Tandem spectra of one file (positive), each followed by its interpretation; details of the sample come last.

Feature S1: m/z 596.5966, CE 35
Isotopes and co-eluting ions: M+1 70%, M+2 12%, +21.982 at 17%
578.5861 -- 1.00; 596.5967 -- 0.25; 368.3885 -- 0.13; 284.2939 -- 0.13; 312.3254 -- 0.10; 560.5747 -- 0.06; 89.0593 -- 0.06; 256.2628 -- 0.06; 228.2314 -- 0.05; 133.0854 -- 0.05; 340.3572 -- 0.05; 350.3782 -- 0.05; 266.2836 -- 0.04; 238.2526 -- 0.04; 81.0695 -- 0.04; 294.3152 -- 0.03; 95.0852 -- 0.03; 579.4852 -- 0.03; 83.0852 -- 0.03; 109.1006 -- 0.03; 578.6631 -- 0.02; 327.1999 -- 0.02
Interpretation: Level 3: C38H77NO3 | [M+H]+ | Cer 38:0;O2 or isomer. Elutes at 572 s.
Peaks: 596.5967 precursor; 578.5861 C38H76NO2+ (loss of H2O); 560.5747 C38H74NO+ (loss of 2 H2O); 340.3572 C22H46NO+; 312.3254 C20H42NO+; 284.2939 C18H38NO+; 266.2836 C18H36N+; 256.2628 C16H34NO+; 238.2526 C16H32N+; 109.1006 C8H13+; 95.0852 C7H11+

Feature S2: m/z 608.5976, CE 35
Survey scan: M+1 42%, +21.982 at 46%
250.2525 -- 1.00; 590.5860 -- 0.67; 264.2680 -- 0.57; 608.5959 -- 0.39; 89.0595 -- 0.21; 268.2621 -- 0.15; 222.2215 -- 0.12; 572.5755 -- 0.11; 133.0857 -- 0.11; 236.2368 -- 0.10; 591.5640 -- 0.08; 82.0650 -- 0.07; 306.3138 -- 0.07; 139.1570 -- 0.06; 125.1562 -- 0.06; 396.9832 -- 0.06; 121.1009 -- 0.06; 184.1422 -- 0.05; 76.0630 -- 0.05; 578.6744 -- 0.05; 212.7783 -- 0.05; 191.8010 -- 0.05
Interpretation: Likely formula C39H77NO3 ([M+H]+, ion C39H78NO3+). (p = 0.97). Elutes at 574 s.
Peaks: 608.5959 precursor; 590.5860 C39H76NO2+ (loss of H2O); 572.5755 C39H74NO+ (loss of 2 H2O); 306.3138 C21H40N+; 268.2621 C17H34NO+; 264.2680 C18H34N+; 250.2525 C17H32N+; 236.2368 C16H30N+; 222.2215 C15H28N+; 121.1009 C9H13+; 82.0650 C5H8N+

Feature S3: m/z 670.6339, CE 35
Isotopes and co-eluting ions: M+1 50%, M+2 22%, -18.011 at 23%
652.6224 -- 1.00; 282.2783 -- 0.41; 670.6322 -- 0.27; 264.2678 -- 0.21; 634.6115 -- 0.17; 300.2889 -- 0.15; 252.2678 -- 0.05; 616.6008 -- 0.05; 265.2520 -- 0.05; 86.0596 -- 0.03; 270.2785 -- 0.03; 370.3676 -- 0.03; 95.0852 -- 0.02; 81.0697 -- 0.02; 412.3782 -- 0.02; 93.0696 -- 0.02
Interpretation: Likely formula C41H83NO5 ([M+H]+, ion C41H84NO5+). (p = 0.98). Elutes at 575 s.
Peaks: 670.6322 precursor; 652.6224 C41H82NO4+ (loss of H2O); 634.6115 C41H80NO3+ (loss of 2 H2O); 616.6008 C41H78NO2+ (loss of 3 H2O); 300.2889 C18H38NO2+; 282.2783 C18H36NO+; 265.2520 C18H33O+; 264.2678 C18H34N+; 252.2678 C17H34N+

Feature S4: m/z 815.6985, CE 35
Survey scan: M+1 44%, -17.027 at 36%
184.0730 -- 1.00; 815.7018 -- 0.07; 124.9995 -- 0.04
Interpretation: [M+H]+ of SM 42:1;O2, C47H95N2O6P. (p = 0.97). Elutes at 574 s.
Peaks: 815.7018 precursor; 184.0730 C5H15NO4P+; 124.9995 C2H6O4P+

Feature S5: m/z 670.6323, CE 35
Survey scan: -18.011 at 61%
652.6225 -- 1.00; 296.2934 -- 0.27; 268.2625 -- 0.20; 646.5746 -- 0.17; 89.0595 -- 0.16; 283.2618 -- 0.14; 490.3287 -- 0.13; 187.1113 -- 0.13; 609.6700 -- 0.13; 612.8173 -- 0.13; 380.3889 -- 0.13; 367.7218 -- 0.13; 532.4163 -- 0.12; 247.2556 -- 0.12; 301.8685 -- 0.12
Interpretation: [M+H]+ of Cer 41:0;O4, C41H83NO5. (p = 1.00). Elutes at 571 s.
Peaks: 652.6225 C41H82NO4+ (loss of H2O); 380.3889 C25H50NO+; 296.2934 C19H38NO+; 283.2618 C18H35O2+; 268.2625 C17H34NO+; 187.1113 C13H15O+

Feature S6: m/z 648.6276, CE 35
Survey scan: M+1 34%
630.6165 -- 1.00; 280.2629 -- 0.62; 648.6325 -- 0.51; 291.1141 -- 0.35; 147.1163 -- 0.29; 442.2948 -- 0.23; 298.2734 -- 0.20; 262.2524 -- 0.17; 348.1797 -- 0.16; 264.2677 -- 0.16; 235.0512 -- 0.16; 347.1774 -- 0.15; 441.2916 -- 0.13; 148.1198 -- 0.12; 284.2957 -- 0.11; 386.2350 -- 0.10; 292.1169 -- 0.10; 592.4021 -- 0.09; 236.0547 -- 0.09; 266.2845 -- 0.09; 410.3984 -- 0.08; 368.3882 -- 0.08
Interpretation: Composition C42H82NO3+; not identified further. Likely class: Sphingolipids. (p = 0.98). Elutes at 574 s.
Peaks: 648.6325 precursor; 630.6165 C42H80NO2+ (loss of H2O); 410.3984 C26H52NO2+; 368.3882 C24H50NO+; 298.2734 C18H36NO2+; 280.2629 C18H34NO+; 264.2677 C18H34N+; 262.2524 C18H32N+; 147.1163 C11H15+

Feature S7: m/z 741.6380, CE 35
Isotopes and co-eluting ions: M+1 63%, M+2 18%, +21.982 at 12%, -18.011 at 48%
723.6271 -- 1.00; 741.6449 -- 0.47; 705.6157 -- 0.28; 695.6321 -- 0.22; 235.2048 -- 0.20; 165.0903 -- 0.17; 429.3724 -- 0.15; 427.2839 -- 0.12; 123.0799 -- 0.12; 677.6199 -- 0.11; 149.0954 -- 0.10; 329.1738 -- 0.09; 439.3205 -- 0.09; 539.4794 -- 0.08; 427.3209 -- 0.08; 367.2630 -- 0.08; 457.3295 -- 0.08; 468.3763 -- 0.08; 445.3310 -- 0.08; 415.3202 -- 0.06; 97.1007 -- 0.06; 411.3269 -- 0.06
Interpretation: Best ion formula, uncertain: C48H85O5+. (p = 0.58). Elutes at 573 s.
Peaks: 741.6449 precursor; 723.6271 C48H83O4+ (loss of H2O); 705.6157 C48H81O3+ (loss of 2 H2O); 695.6321 C47H83O3+ (loss of CH2O2); 677.6199 C47H81O2+ (loss of CH2O2 + H2O); 539.4794 C37H63O2+; 457.3295 C29H45O4+; 445.3310 C28H45O4+; 429.3724 C29H49O2+; 427.3209 C28H43O3+; 415.3202 C27H43O3+; 367.2630 C25H35O2+; 329.1738 C20H25O4+; 235.2048 C16H27O+; 165.0903 C10H13O2+; 149.0954 C10H13O+; 123.0799 C8H11O+; 97.1007 C7H13+

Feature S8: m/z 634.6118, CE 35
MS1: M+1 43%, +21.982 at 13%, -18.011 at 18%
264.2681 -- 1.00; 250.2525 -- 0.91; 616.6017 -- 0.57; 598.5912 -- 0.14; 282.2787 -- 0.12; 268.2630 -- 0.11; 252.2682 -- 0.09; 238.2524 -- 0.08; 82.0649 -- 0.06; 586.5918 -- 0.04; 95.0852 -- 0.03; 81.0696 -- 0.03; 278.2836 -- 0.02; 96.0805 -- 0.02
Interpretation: [M+H]+ of Cer 41:2;O2, C41H79NO3 (rule-based lipid annotation). Possibly an in-source product of S3. Elutes at 572 s.
Peaks: 616.6017 C41H78NO2+ (loss of H2O); 598.5912 C41H76NO+ (loss of 2 H2O); 586.5918 C40H76NO+ (loss of CH4O2); 282.2787 C18H36NO+; 268.2630 C17H34NO+; 264.2681 C18H34N+; 252.2682 C17H34N+; 250.2525 C17H32N+; 238.2524 C16H32N+; 82.0649 C5H8N+

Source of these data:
Organism or sample type: Homo sapiens
MS platform: Obitrap ID-X Tribrid
Time: 219 days post-mortem
Method: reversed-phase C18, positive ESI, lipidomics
Material: tibial bone
Decomposition stage: Skeletonised
Clinical group: deceased body donor
Project: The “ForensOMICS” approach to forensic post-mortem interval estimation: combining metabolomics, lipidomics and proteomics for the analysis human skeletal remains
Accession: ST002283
